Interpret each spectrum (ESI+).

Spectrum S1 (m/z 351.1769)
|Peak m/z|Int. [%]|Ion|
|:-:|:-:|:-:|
|267.1343|100.0|C13H19N2O4+ (loss of CH8O4)|
|147.0766|36.0|C5H11N2O3+|
|86.0966|33.0|C5H12N+|
|86.0602|27.4|C4H8NO+|
|130.0501|25.9|C5H8NO3+|
|120.0810|25.0|C8H10N+|
|221.1288|21.7|C12H17N2O2+ (loss of C2H10O6)|
|189.1234|18.8|C8H17N2O3+ (loss of C6H10O5)|
|315.1554|16.9|C14H23N2O6+ (loss of 2 H2O)|
|143.1182|16.6|C7H15N2O+|
Annotation: Best ion formula, uncertain: C14H27N2O8+. Observed at 59 s.

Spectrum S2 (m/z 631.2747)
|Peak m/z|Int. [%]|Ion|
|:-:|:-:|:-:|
|263.1065|100.0||
|70.0656|49.6|C4H8N+|
|166.0535|44.7|C5H12NO3S+|
|199.1080|34.8|C9H15N2O3+|
|129.1024|23.1|C6H13N2O+|
|84.0811|11.0|C5H10N+|
|209.0924|6.7|C10H13N2O3+|
|181.0969|6.4|C9H13N2O2+|
|222.1243|5.6|C11H16N3O2+|
|240.1351|5.6|C11H18N3O3+|
Annotation: Likely formula C26H42N6O10S ([M+H]+, ion C26H43N6O10S+). Observed at 58 s.
Candidates for C26H42N6O10S [M+H]+, with the chance of each: CS(=O)CCC(NC(=O)C1CCCN1C(=O)C(CCC(=O)O)NC(=O)C(CCCCN)NC(=O)C1CCC(=O)N1)C(=O)O (in silico) (21%); none of these (79%)

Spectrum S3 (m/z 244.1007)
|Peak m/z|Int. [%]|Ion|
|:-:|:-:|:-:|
|120.0809|100.0|C8H10N+ (loss of C3H8O3S)|
|166.0865|56.4|C9H12NO2+ (loss of C2H6OS)|
|70.0655|24.8|C4H8N+ (loss of C7H10O3S)|
|86.0966|10.5|C5H12N+ (loss of C6H6O3S)|
|84.0810|10.4|C5H10N+ (loss of C6H8O3S)|
|129.1023|7.3||
|147.0765|6.1||
|131.0492|4.2|C9H7O+ (loss of C2H11NO2S)|
|72.0812|3.4||
|130.0500|3.3||
Annotation: Best formula C11H17NO3S as [M+H]+; not identified further. Observed at 53 s.

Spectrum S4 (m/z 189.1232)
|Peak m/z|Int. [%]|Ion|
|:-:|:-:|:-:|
|86.0966|100.0|C5H12N+ (loss of C3H5NO3)|
|132.1020|60.8|C6H14NO2+ (loss of C2H3NO)|
|143.1180|47.1|C7H15N2O+ (loss of CH2O2)|
|189.1239|3.6|C8H17N2O3+ (precursor)|
|75.0556|3.2||
Annotation: Ion formula C8H17N2O3+; adduct and structure open. Observed at 55 s.

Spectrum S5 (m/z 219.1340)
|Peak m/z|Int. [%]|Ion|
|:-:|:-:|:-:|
|60.0449|100.0|C2H6NO+ (loss of C7H13NO3)|
|132.1021|87.5|C6H14NO2+ (loss of C3H5NO2)|
|86.0966|60.7|C5H12N+ (loss of C4H7NO4)|
|173.1287|51.8|C8H17N2O2+ (loss of CH2O2)|
|219.1343|18.3|C9H19N2O4+ (precursor)|
|201.1235|9.0|C9H17N2O3+ (loss of H2O)|
|87.0555|5.6|C3H7N2O+ (loss of C6H12O3)|
|72.0811|5.0|C4H10N+ (loss of C5H9NO4)|
|128.1071|3.4|C7H14NO+ (loss of C2H5NO3)|
Annotation: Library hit: Serylleucine; C9H18N2O4; [M+H]+; CC(C)CC(NC(=O)C(N)CO)C(=O)O. A positional isomer or stereoisomer could give the same spectrum. Observed at 58 s.

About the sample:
Instrument: Q Exactive
Preparation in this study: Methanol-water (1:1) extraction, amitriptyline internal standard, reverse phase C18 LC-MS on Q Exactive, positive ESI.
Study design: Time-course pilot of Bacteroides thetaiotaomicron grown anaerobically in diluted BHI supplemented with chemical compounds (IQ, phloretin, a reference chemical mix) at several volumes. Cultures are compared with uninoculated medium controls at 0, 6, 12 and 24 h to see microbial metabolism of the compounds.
Time: 24 h
Extract: methanol-water (1:1)
Method: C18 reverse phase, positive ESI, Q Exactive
Setting: anaerobic
Medium: diluted BHI
Treatment: phloretin
Run type: medium control
Data set: Bacteroides thetaiotaomicron
Tags: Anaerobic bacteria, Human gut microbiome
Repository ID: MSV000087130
